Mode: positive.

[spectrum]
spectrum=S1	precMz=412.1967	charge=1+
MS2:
'271.133' '0.27' C17H19O3+ (C3H11NO5 lost)
'285.149' '0.24' C18H21O3+ (C2H9NO5 lost)
'299.128' '0.29' C18H19O4+ (C2H11NO4 lost)
'313.144' '0.31' C19H21O4+ (CH9NO4 lost)
'317.139' '0.34' C18H21O5+ (C2H9NO3 lost)
'331.154' '0.52' C19H23O5+ (CH7NO3 lost)
'345.134' '0.26' C19H21O6+ (CH9NO2 lost)
'349.165' '0.34' C19H25O6+ (CH5NO2 lost)
'359.149' '0.56' C20H23O6+ (2 H2O + NH3 lost)
'363.146' '0.23'
'377.122' '0.28'
'377.160' '1.00' C20H25O7+ (H2O + NH3 lost)
'395.132' '0.22'
'395.171' '0.62' C20H27O8+ (NH3 lost)
Annotation: C20H30NO8+; most likely C20H26O8 as [M+NH4]+. No structure assigned. Confidence 0.99. Retention 5.4 min.

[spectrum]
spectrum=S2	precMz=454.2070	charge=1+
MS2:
'299.128' '0.31'
'313.144' '0.37' C19H21O4+ (C3H11NO5 lost)
'327.160' '0.30' C20H23O4+ (C2H9NO5 lost)
'341.139' '0.45' C20H21O5+ (C2H11NO4 lost)
'355.154' '0.42' C21H23O5+ (CH9NO4 lost)
'359.112' '0.29' C19H19O7+ (C3H13NO2 lost)
'359.149' '0.36' C20H23O6+ (C2H9NO3 lost)
'373.165' '0.55' C21H25O6+ (CH7NO3 lost)
'391.182' '0.30'
'401.160' '0.62' C22H25O7+ (2 H2O + NH3 lost)
'405.161' '0.31'
'419.129' '0.32'
'419.171' '1.00' C22H27O8+ (H2O + NH3 lost)
'437.190' '0.52'
Annotation: C22H32NO9+; most likely C22H28O9 as [M+NH4]+. No structure assigned. Class: Prenol lipids. Confidence 0.94. Retention 5.4 min.

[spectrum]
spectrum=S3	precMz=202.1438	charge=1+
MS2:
'79.054' '0.09' C6H7+ (C4H13NO3 lost)
'81.070' '0.03'
'83.086' '0.10' C6H11+ (C4H9NO3 lost)
'93.070' '0.05' C7H9+ (C3H11NO3 lost)
'97.101' '0.35' C7H13+ (C3H7NO3 lost)
'107.086' '0.34' C8H11+ (C2H9NO3 lost)
'124.112' '0.11' C8H14N+ (C2H6O3 lost)
'125.096' '0.52' C8H13O+ (C2H7NO2 lost)
'135.080' '0.28' C9H11O+ (CH9NO2 lost)
'142.123' '0.14' C8H16NO+ (C2H4O2 lost)
'152.107' '0.17' C9H14NO+ (CH6O2 lost)
'153.091' '0.22' C9H13O2+ (CH7NO lost)
'170.118' '1.00' C9H16NO2+ (CH4O lost)
'171.102' '0.03'
Annotation: The ion is C10H20NO3+. Class: Fatty Acyls. Confidence 1.00. Retention 5.4 min.

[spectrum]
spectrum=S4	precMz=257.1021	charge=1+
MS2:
'93.070' '0.20' C7H9+ (C5H8O6 lost)
'121.065' '0.62' C8H9O+ (C4H8O5 lost)
'137.060' '0.35' C8H9O2+ (C4H8O4 lost)
'147.044' '0.26' C9H7O2+ (C3H10O4 lost)
'149.060' '0.23' C9H9O2+ (C3H8O4 lost)
'165.055' '0.61' C9H9O3+ (C3H8O3 lost)
'175.039' '0.16' C10H7O3+ (C2H10O3 lost)
'179.070' '0.27' C10H11O3+ (C2H6O3 lost)
'193.050' '1.00' C10H9O4+ (C2H8O2 lost)
'197.081' '0.15' C10H13O4+ (C2H4O2 lost)
'207.065' '0.35' C11H11O4+ (CH6O2 lost)
'211.060' '0.14' C10H11O5+ (C2H6O lost)
'225.076' '0.68' C11H13O5+ (CH4O lost)
'243.087' '0.17' C11H15O6+ (CH2 lost)
Annotation: C12H17O6+; most likely C12H16O6 as [M+H]+. No structure assigned. Confidence 0.99. Retention 5.5 min.

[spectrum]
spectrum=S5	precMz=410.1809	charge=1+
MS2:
'269.117' '0.22' C17H17O3+ (C3H11NO5 lost)
'283.133' '0.21' C18H19O3+ (C2H9NO5 lost)
'301.144' '0.24' C18H21O4+ (C2H7NO4 lost)
'315.123' '0.27' C18H19O5+ (C2H9NO3 lost)
'329.138' '0.42' C19H21O5+ (CH7NO3 lost)
'329.175' '0.23'
'347.149' '0.38' C19H23O6+ (CH5NO2 lost)
'357.133' '0.34' C20H21O6+ (2 H2O + NH3 lost)
'357.171' '0.28'
'361.129' '0.21' C19H21O7+ (CH7NO lost)
'375.144' '1.00' C20H23O7+ (H2O + NH3 lost)
'375.182' '0.31'
'393.155' '0.78' C20H25O8+ (NH3 lost)
'410.180' '0.24' precursor
Annotation: C20H28NO8+; most likely C20H24O8 as [M+NH4]+. No structure assigned. Confidence 0.97. Retention 5.5 min.

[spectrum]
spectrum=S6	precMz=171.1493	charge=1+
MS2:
'83.086' '0.11' C6H11+ (C3H8N2O lost)
'89.071' '0.78' C3H9N2O+ (C6H10 lost)
'171.149' '1.00' precursor
Annotation: C9H19N2O+; most likely C9H18N2O as [M+H]+. No structure assigned. Confidence 0.94. Retention 5.5 min.
Chance of each structure for C9H18N2O [M+H]+: 2-amino-N-cyclohexylpropanamide, CC(N)C(=O)NC1CCCCC1, p=0.08; 2-(methylamino)-N-(1-methylcyclopentyl)acetamide, CNCC(=O)NC1(C)CCCC1, p=0.04; 1-Cyclohexyl-3-ethylurea, CCNC(=O)NC1CCCCC1, p=0.04; none of these, p=0.84

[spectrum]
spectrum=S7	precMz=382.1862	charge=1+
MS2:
'241.123' '0.22' C16H17O2+ (C3H11NO5 lost)
'255.138' '0.21' C17H19O2+ (C2H9NO5 lost)
'283.133' '0.24' C18H19O3+ (CH9NO4 lost)
'287.128' '0.27' C17H19O4+ (C2H9NO3 lost)
'301.144' '0.53' C18H21O4+ (CH7NO3 lost)
'319.154' '0.41' C18H23O5+ (CH5NO2 lost)
'329.138' '0.45' C19H21O5+ (2 H2O + NH3 lost)
'333.134' '0.23' C18H21O6+ (CH7NO lost)
'347.112' '0.24'
'347.149' '1.00' C19H23O6+ (H2O + NH3 lost)
'347.186' '0.20'
'365.122' '0.23'
'365.160' '0.91' C19H25O7+ (NH3 lost)
'382.188' '0.31' precursor
Annotation: The ion is C19H28NO7+. Confidence 1.00. Retention 5.5 min.

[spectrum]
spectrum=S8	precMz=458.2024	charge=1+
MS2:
'99.044' '0.50' C5H7O2+
'285.112' '0.49'
'299.128' '0.44' C18H19O4+ (C3H13NO6 lost)
'317.139' '0.50' C18H21O5+ (C3H11NO5 lost)
'331.118' '0.51' C18H19O6+ (C3H13NO4 lost)
'345.134' '0.71' C19H21O6+ (C2H11NO4 lost)
'359.149' '0.50' C20H23O6+ (CH9NO4 lost)
'363.145' '0.66' C19H23O7+ (C2H9NO3 lost)
'373.128' '0.49' C20H21O7+ (CH11NO3 lost)
'377.160' '0.57' C20H25O7+ (CH7NO3 lost)
'391.139' '0.78' C20H23O8+ (CH9NO2 lost)
'405.153' '0.87'
'409.152' '0.61'
'423.165' '1.00' C21H27O9+ (H2O + NH3 lost)
Annotation: C21H32NO10+; most likely C21H28O10 as [M+NH4]+. No structure assigned. Confidence 0.95. Retention 5.5 min.

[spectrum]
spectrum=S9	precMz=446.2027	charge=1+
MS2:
'273.112' '0.59'
'287.128' '0.56' C17H19O4+ (C3H13NO6 lost)
'291.123' '0.53'
'301.107' '0.55' C17H17O5+ (C3H15NO5 lost)
'305.139' '0.50' C17H21O5+ (C3H11NO5 lost)
'319.118' '0.64' C17H19O6+ (C3H13NO4 lost)
'333.133' '0.85' C18H21O6+ (C2H11NO4 lost)
'351.144' '0.83' C18H23O7+ (C2H9NO3 lost)
'361.128' '0.70' C19H21O7+ (CH11NO3 lost)
'365.161' '0.59' C19H25O7+ (CH7NO3 lost)
'379.139' '1.00' C19H23O8+ (CH9NO2 lost)
'393.153' '0.91'
'397.154' '0.56'
'411.168' '0.81'
Annotation: C20H32NO10+; most likely C20H28O10 as [M+NH4]+. No structure assigned. Confidence 0.95. Retention 5.5 min.

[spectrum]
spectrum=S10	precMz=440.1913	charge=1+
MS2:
'299.128' '0.37' C18H19O4+ (C3H11NO5 lost)
'327.123' '0.44' C19H19O5+ (C2H11NO4 lost)
'341.139' '0.35' C20H21O5+ (CH9NO4 lost)
'345.134' '0.53' C19H21O6+ (C2H9NO3 lost)
'359.149' '0.49' C20H23O6+ (CH7NO3 lost)
'363.145' '0.32' C19H23O7+ (C2H7NO2 lost)
'373.128' '0.42' C20H21O7+ (CH9NO2 lost)
'377.160' '0.41' C20H25O7+ (CH5NO2 lost)
'387.143' '0.53' C21H23O7+ (2 H2O + NH3 lost)
'387.182' '0.36'
'391.139' '0.45' C20H23O8+ (CH7NO lost)
'405.155' '1.00' C21H25O8+ (H2O + NH3 lost)
'405.194' '0.37'
'423.163' '0.70'
Annotation: C21H30NO9+; most likely C21H26O9 as [M+NH4]+. No structure assigned. Confidence 0.98. Retention 5.6 min.

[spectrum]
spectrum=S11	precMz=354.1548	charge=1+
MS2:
'220.097' '0.30' C12H14NO3+ (C5H10O4 lost)
'248.092' '1.00' C13H14NO4+ (C4H10O3 lost)
'262.108' '0.14' C14H16NO4+ (C3H8O3 lost)
'273.149' '0.17'
'280.118' '0.77' C14H18NO5+ (C3H6O2 lost)
'291.159' '0.16'
'294.134' '0.14' C15H20NO5+ (C2H4O2 lost)
'301.144' '0.21'
'319.118' '0.18' C17H19O6+ (H2O + NH3 lost)
'319.154' '0.57'
'322.129' '0.24' C16H20NO6+ (CH4O lost)
'337.128' '0.22' C17H21O7+ (NH3 lost)
'337.165' '0.36'
'354.155' '0.27' precursor
Annotation: The ion is C17H24NO7+. Confidence 0.95. Retention 5.6 min.

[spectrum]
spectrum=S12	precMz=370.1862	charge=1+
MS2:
'229.123' '0.27' C15H17O2+ (C3H11NO5 lost)
'257.117' '0.27' C16H17O3+ (C2H11NO4 lost)
'271.133' '0.25' C17H19O3+ (CH9NO4 lost)
'275.128' '0.40' C16H19O4+ (C2H9NO3 lost)
'289.144' '0.48' C17H21O4+ (CH7NO3 lost)
'293.139' '0.23' C16H21O5+ (C2H7NO2 lost)
'303.123' '0.29' C17H19O5+ (CH9NO2 lost)
'307.154' '0.39' C17H23O5+ (CH5NO2 lost)
'317.139' '0.55' C18H21O5+ (2 H2O + NH3 lost)
'321.134' '0.31' C17H21O6+ (CH7NO lost)
'335.112' '0.28'
'335.149' '1.00' C18H23O6+ (H2O + NH3 lost)
'353.122' '0.23'
'353.160' '0.74' C18H25O7+ (NH3 lost)
Annotation: C18H28NO7+; most likely C18H24O7 as [M+NH4]+. No structure assigned. Confidence 0.97. Retention 5.7 min.

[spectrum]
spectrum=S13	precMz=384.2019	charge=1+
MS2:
'101.060' '0.39' C5H9O2+
'113.060' '0.37' C6H9O2+
'271.133' '0.35' C17H19O3+ (C2H11NO4 lost)
'289.107' '0.42' C16H17O5+ (C3H13NO2 lost)
'289.144' '0.34' C17H21O4+ (C2H9NO3 lost)
'303.123' '0.34' C17H19O5+ (C2H11NO2 lost)
'303.159' '0.56' C18H23O4+ (CH7NO3 lost)
'321.133' '0.45' C17H21O6+ (C2H9NO lost)
'331.154' '0.64' C19H23O5+ (2 H2O + NH3 lost)
'335.113' '0.39'
'349.128' '0.69'
'349.165' '1.00' C19H25O6+ (H2O + NH3 lost)
'367.138' '0.59'
'367.176' '0.57' C19H27O7+ (NH3 lost)
Annotation: C19H30NO7+; most likely C19H26O7 as [M+NH4]+. No structure assigned. Confidence 0.99. Retention 5.8 min.

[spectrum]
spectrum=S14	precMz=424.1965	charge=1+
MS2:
'173.081' '0.62' C8H13O4+
'283.133' '0.27' C18H19O3+ (C3H11NO5 lost)
'301.144' '0.24' C18H21O4+ (C3H9NO4 lost)
'311.128' '0.27' C19H19O4+ (C2H11NO4 lost)
'315.159' '0.23' C19H23O4+ (C2H7NO4 lost)
'329.139' '0.36' C19H21O5+ (C2H9NO3 lost)
'343.154' '0.51' C20H23O5+ (CH7NO3 lost)
'357.134' '0.25' C20H21O6+ (CH9NO2 lost)
'361.165' '0.47' C20H25O6+ (CH5NO2 lost)
'371.149' '0.50' C21H23O6+ (2 H2O + NH3 lost)
'371.187' '0.25'
'375.146' '0.30'
'389.160' '1.00' C21H25O7+ (H2O + NH3 lost)
'407.171' '0.79' C21H27O8+ (NH3 lost)
Annotation: C21H30NO8+; most likely C21H26O8 as [M+NH4]+. No structure assigned. Confidence 0.92. Retention 5.8 min.

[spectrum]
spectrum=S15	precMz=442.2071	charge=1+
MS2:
'269.118' '0.37'
'287.128' '0.38'
'301.144' '0.39' C18H21O4+ (C3H11NO5 lost)
'315.123' '0.39' C18H19O5+ (C3H13NO4 lost)
'329.139' '0.59' C19H21O5+ (C2H11NO4 lost)
'347.112' '0.39' C18H19O7+ (C3H13NO2 lost)
'347.149' '0.54' C19H23O6+ (C2H9NO3 lost)
'357.134' '0.36' C20H21O6+ (CH11NO3 lost)
'361.165' '0.53' C20H25O6+ (CH7NO3 lost)
'375.144' '0.53' C20H23O7+ (CH9NO2 lost)
'389.159' '0.64' C21H25O7+ (2 H2O + NH3 lost)
'393.155' '0.44' C20H25O8+ (CH7NO lost)
'407.170' '1.00' C21H27O8+ (H2O + NH3 lost)
'425.189' '0.39'
Annotation: C21H32NO9+; most likely C21H28O9 as [M+NH4]+. No structure assigned. Confidence 0.97. Retention 5.9 min.

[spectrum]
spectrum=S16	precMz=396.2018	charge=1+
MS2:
'255.138' '0.29' C17H19O2+ (C3H11NO5 lost)
'269.154' '0.24' C18H21O2+ (C2H9NO5 lost)
'283.133' '0.25' C18H19O3+ (C2H11NO4 lost)
'297.149' '0.30' C19H21O3+ (CH9NO4 lost)
'301.144' '0.32' C18H21O4+ (C2H9NO3 lost)
'315.159' '0.55' C19H23O4+ (CH7NO3 lost)
'333.133' '0.30' C18H21O6+ (C2H9NO lost)
'333.170' '0.33' C19H25O5+ (CH5NO2 lost)
'343.154' '0.56' C20H23O5+ (2 H2O + NH3 lost)
'347.113' '0.22'
'361.127' '0.43'
'361.165' '1.00' C20H25O6+ (H2O + NH3 lost)
'379.138' '0.47'
'379.177' '0.69'
Annotation: C20H30NO7+; most likely C20H26O7 as [M+NH4]+. No structure assigned. Confidence 0.96. Retention 5.9 min.

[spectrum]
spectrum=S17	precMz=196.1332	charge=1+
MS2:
'150.091' '0.10' C9H12NO+ (C2H6O lost)
'150.128' '0.04'
'178.123' '1.00' C11H16NO+ (H2O lost)
'196.133' '0.87' precursor
Annotation: The ion is C11H18NO2+. Confidence 1.00. Retention 5.9 min.

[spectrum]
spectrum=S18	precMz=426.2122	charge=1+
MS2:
'285.149' '0.36' C18H21O3+ (C3H11NO5 lost)
'313.144' '0.50' C19H21O4+ (C2H11NO4 lost)
'331.118' '0.41' C18H19O6+ (C3H13NO2 lost)
'331.155' '0.44' C19H23O5+ (C2H9NO3 lost)
'345.170' '0.54' C20H25O5+ (CH7NO3 lost)
'359.149' '0.40' C20H23O6+ (CH9NO2 lost)
'363.144' '0.42' C19H23O7+ (C2H9NO lost)
'373.165' '0.69' C21H25O6+ (2 H2O + NH3 lost)
'377.123' '0.39'
'377.161' '0.42' C20H25O7+ (CH7NO lost)
'391.137' '0.56'
'391.176' '1.00' C21H27O7+ (H2O + NH3 lost)
'409.148' '0.41'
'409.187' '0.57' C21H29O8+ (NH3 lost)
Annotation: C21H32NO8+; most likely C21H28O8 as [M+NH4]+. No structure assigned. Confidence 0.96. Retention 5.9 min.

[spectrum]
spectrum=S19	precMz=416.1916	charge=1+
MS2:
'243.102' '0.54'
'261.112' '0.52'
'275.128' '0.53' C16H19O4+ (C3H11NO5 lost)
'289.107' '0.61' C16H17O5+ (C3H13NO4 lost)
'303.123' '0.73' C17H19O5+ (C2H11NO4 lost)
'307.118' '0.45' C16H19O6+ (C3H11NO3 lost)
'321.134' '0.84' C17H21O6+ (C2H9NO3 lost)
'335.149' '0.55' C18H23O6+ (CH7NO3 lost)
'349.128' '0.86' C18H21O7+ (CH9NO2 lost)
'353.160' '0.56' C18H25O7+ (CH5NO2 lost)
'363.143' '0.54' C19H23O7+ (2 H2O + NH3 lost)
'367.139' '0.75' C18H23O8+ (CH7NO lost)
'381.154' '1.00' C19H25O8+ (H2O + NH3 lost)
'399.165' '0.46' C19H27O9+ (NH3 lost)
Annotation: C19H30NO9+; most likely C19H26O9 as [M+NH4]+. No structure assigned. Confidence 0.98. Retention 6.0 min.

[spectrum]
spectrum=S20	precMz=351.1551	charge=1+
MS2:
'203.082' '0.06' C11H11N2O2+ (C6H12O4 lost)
'217.098' '0.16'
'227.082' '0.06'
'241.098' '0.14'
'242.081' '0.06' C14H12NO3+ (C3H11NO3 lost)
'244.099' '0.04'
'245.092' '1.00' C13H13N2O3+ (C4H10O3 lost)
'259.109' '0.16' C14H15N2O3+ (C3H8O3 lost)
'270.077' '0.06' C15H12NO4+ (C2H11NO2 lost)
'273.122' '0.10'
'287.103' '0.31' C15H15N2O4+ (C2H8O2 lost)
'291.134' '0.21' C15H19N2O4+ (C2H4O2 lost)
'319.129' '0.40' C16H19N2O5+ (CH4O lost)
'351.154' '0.41' precursor
Annotation: The ion is C17H23N2O6+. Confidence 0.98. Retention 6.0 min.

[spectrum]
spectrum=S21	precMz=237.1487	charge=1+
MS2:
'93.070' '0.04' C7H9+ (C7H12O3 lost)
'109.065' '0.04' C7H9O+ (C7H12O2 lost)
'121.065' '0.06' C8H9O+ (C6H12O2 lost)
'131.086' '0.05' C10H11+ (C4H10O3 lost)
'135.081' '0.06' C9H11O+ (C5H10O2 lost)
'137.060' '0.05' C8H9O2+ (C6H12O lost)
'139.076' '0.04' C8H11O2+ (C6H10O lost)
'159.117' '0.28' C12H15+ (C2H6O3 lost)
'163.076' '0.10' C10H11O2+ (C4H10O lost)
'177.091' '0.05' C11H13O2+ (C3H8O lost)
'177.127' '0.10' C12H17O+ (C2H4O2 lost)
'181.086' '0.15' C10H13O3+ (C4H8 lost)
'219.138' '0.10' C14H19O2+ (H2O lost)
'237.149' '1.00' precursor
Annotation: C14H21O3+; most likely C14H20O3 as [M+H]+. No structure assigned. Confidence 0.90. Retention 6.0 min.

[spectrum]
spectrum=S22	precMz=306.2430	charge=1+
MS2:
'81.070' '0.08' C6H9+
'93.070' '0.05' C7H9+
'95.086' '0.13' C7H11+
'102.055' '0.07' C4H8NO2+
'107.086' '0.08' C8H11+ (C11H21NO2 lost)
'109.101' '0.13' C8H13+ (C11H19NO2 lost)
'121.101' '0.05' C9H13+ (C10H19NO2 lost)
'123.117' '0.07' C9H15+ (C10H17NO2 lost)
'135.117' '0.05' C10H15+ (C9H17NO2 lost)
'163.148' '0.15' C12H19+ (C7H13NO2 lost)
'170.118' '0.07' C9H16NO2+ (C10H16 lost)
'246.222' '0.05' C17H28N+ (C2H4O2 lost)
'264.232' '0.06' C17H30NO+ (C2H2O lost)
'306.243' '1.00' precursor
Annotation: The ion is C19H32NO2+. Confidence 0.99. Retention 6.1 min.

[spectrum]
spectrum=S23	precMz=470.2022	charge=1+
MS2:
'81.034' '1.00' C5H5O+
'82.037' '0.31'
'99.044' '0.94' C5H7O2+
'141.055' '0.51' C7H9O3+
'220.955' '0.45'
'315.123' '0.33'
'329.139' '0.33' C19H21O5+ (C3H11NO5 lost)
'357.133' '0.45' C20H21O6+ (C2H11NO4 lost)
'375.144' '0.48' C20H23O7+ (C2H9NO3 lost)
'389.160' '0.37' C21H25O7+ (CH7NO3 lost)
'403.138' '0.50' C21H23O8+ (CH9NO2 lost)
'417.200' '0.39' C19H31NO9+•
'421.147' '0.46'
'435.159' '0.67'
Annotation: The ion is C22H32NO10+. Confidence 0.99. Retention 6.1 min.

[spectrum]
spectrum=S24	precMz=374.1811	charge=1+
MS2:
'201.091' '0.49' C13H13O2+ (C4H15NO6 lost)
'219.102' '0.68'
'233.117' '0.55' C14H17O3+ (C3H11NO5 lost)
'247.097' '0.68' C14H15O4+ (C3H13NO4 lost)
'261.112' '0.71' C15H17O4+ (C2H11NO4 lost)
'265.107' '0.54' C14H17O5+ (C3H11NO3 lost)
'279.123' '1.00' C15H19O5+ (C2H9NO3 lost)
'293.139' '0.56' C16H21O5+ (CH7NO3 lost)
'297.133' '0.44' C15H21O6+ (C2H7NO2 lost)
'307.118' '0.98' C16H19O6+ (CH9NO2 lost)
'321.133' '0.44' C17H21O6+ (2 H2O + NH3 lost)
'325.128' '0.98' C16H21O7+ (CH7NO lost)
'339.143' '0.90' C17H23O7+ (H2O + NH3 lost)
'357.155' '0.40' C17H25O8+ (NH3 lost)
Annotation: C17H28NO8+; most likely C17H24O8 as [M+NH4]+. No structure assigned. Confidence 0.99. Retention 6.2 min.

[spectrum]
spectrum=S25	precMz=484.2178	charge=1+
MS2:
'241.123' '0.39' C16H17O2+
'311.128' '0.49'
'329.138' '0.41'
'339.122' '0.36' C20H19O5+ (C3H15NO5 lost)
'343.155' '0.43' C20H23O5+ (C3H11NO5 lost)
'357.134' '0.40' C20H21O6+ (C3H13NO4 lost)
'371.149' '0.54' C21H23O6+ (C2H11NO4 lost)
'389.162' '0.62'
'403.177' '0.43'
'417.154' '0.72' C22H25O8+ (CH9NO2 lost)
'421.190' '0.37'
'431.163' '0.59'
'435.171' '0.57'
'449.181' '1.00' C23H29O9+ (H2O + NH3 lost)
Annotation: C23H34NO10+; most likely C23H30O10 as [M+NH4]+. No structure assigned. Confidence 0.94. Retention 6.2 min.

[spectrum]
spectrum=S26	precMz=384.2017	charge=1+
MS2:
'117.091' '0.60' C6H13O2+
'243.138' '0.37' C16H19O2+ (C3H11NO5 lost)
'271.133' '0.38' C17H19O3+ (C2H11NO4 lost)
'289.143' '0.43' C17H21O4+ (C2H9NO3 lost)
'303.159' '0.54' C18H23O4+ (CH7NO3 lost)
'317.139' '0.40' C18H21O5+ (CH9NO2 lost)
'321.170' '0.35' C18H25O5+ (CH5NO2 lost)
'331.154' '0.54' C19H23O5+ (2 H2O + NH3 lost)
'335.112' '0.38'
'335.149' '0.37' C18H23O6+ (CH7NO lost)
'349.128' '0.42'
'349.165' '1.00' C19H25O6+ (H2O + NH3 lost)
'367.137' '0.40'
'367.176' '0.59' C19H27O7+ (NH3 lost)
Annotation: C19H30NO7+; most likely C19H26O7 as [M+NH4]+. No structure assigned. Confidence 0.95. Retention 6.2 min.

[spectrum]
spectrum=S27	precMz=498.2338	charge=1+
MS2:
'83.049' '0.07' C5H7O+
'115.076' '1.00' C6H11O2+
'163.076' '0.07' C10H11O2+
'325.144' '0.07'
'339.160' '0.08' C21H23O4+ (C3H13NO6 lost)
'343.119' '0.07'
'385.168' '0.09'
'403.130' '0.08'
'403.185' '0.07'
'413.162' '0.07'
'431.178' '0.12' C19H29NO10+•
'445.186' '0.11' C24H29O8+ (2 H2O + NH3 lost)
'449.195' '0.08'
'463.206' '0.13'
Annotation: C24H36NO10+; most likely C24H32O10 as [M+NH4]+. No structure assigned. Confidence 0.94. Retention 6.2 min.

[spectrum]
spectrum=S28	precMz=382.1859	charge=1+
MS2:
'241.123' '0.25' C16H17O2+ (C3H11NO5 lost)
'259.133' '0.25' C16H19O3+ (C3H9NO4 lost)
'287.128' '0.46' C17H19O4+ (C2H9NO3 lost)
'301.144' '0.43' C18H21O4+ (CH7NO3 lost)
'305.139' '0.30' C17H21O5+ (C2H7NO2 lost)
'315.123' '0.28' C18H19O5+ (CH9NO2 lost)
'319.154' '0.51' C18H23O5+ (CH5NO2 lost)
'329.138' '0.41' C19H21O5+ (2 H2O + NH3 lost)
'329.175' '0.34'
'333.133' '0.36' C18H21O6+ (CH7NO lost)
'347.149' '1.00' C19H23O6+ (H2O + NH3 lost)
'347.186' '0.50'
'365.160' '0.98' C19H25O7+ (NH3 lost)
'382.186' '0.24' precursor
Annotation: C19H28NO7+; most likely C19H24O7 as [M+NH4]+. No structure assigned. Confidence 0.93. Retention 6.2 min.

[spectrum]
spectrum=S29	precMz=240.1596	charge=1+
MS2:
'83.049' '0.08' C5H7O+ (C8H15NO2 lost)
'93.070' '0.06' C7H9+ (C6H13NO3 lost)
'95.086' '0.07' C7H11+ (C6H11NO3 lost)
'111.081' '0.11' C7H11O+ (C6H11NO2 lost)
'121.065' '0.06' C8H9O+ (C5H13NO2 lost)
'123.081' '0.10' C8H11O+ (C5H11NO2 lost)
'139.076' '0.16' C8H11O2+ (C5H11NO lost)
'149.060' '0.13'
'167.071' '0.06' C9H11O3+ (C4H11N lost)
'177.128' '0.12' C12H17O+ (CH5NO2 lost)
'205.123' '0.33' C13H17O2+ (H2O + NH3 lost)
'208.133' '0.06' C12H18NO2+ (CH4O lost)
'223.133' '1.00' C13H19O3+ (NH3 lost)
'240.159' '0.19' precursor
Annotation: The ion is C13H22NO3+. Confidence 1.00. Retention 6.3 min.

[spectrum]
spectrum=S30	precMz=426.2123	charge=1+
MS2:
'285.149' '0.33' C18H21O3+ (C3H11NO5 lost)
'313.144' '0.42' C19H21O4+ (C2H11NO4 lost)
'331.118' '0.33' C18H19O6+ (C3H13NO2 lost)
'331.154' '0.52' C19H23O5+ (C2H9NO3 lost)
'345.170' '0.48' C20H25O5+ (CH7NO3 lost)
'359.149' '0.49' C20H23O6+ (CH9NO2 lost)
'363.181' '0.34' C20H27O6+ (CH5NO2 lost)
'373.165' '0.59' C21H25O6+ (2 H2O + NH3 lost)
'377.161' '0.47' C20H25O7+ (CH7NO lost)
'391.137' '0.41'
'391.175' '1.00' C21H27O7+ (H2O + NH3 lost)
'408.232' '0.40'
'409.147' '0.34'
'409.186' '0.57' C21H29O8+ (NH3 lost)
Annotation: C21H32NO8+; most likely C21H28O8 as [M+NH4]+. No structure assigned. Confidence 0.95. Retention 6.3 min.

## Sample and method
Source given for the study: Ocean Environmental Samples
Acquired on: Q Exactive
Method: Q Exactive
Data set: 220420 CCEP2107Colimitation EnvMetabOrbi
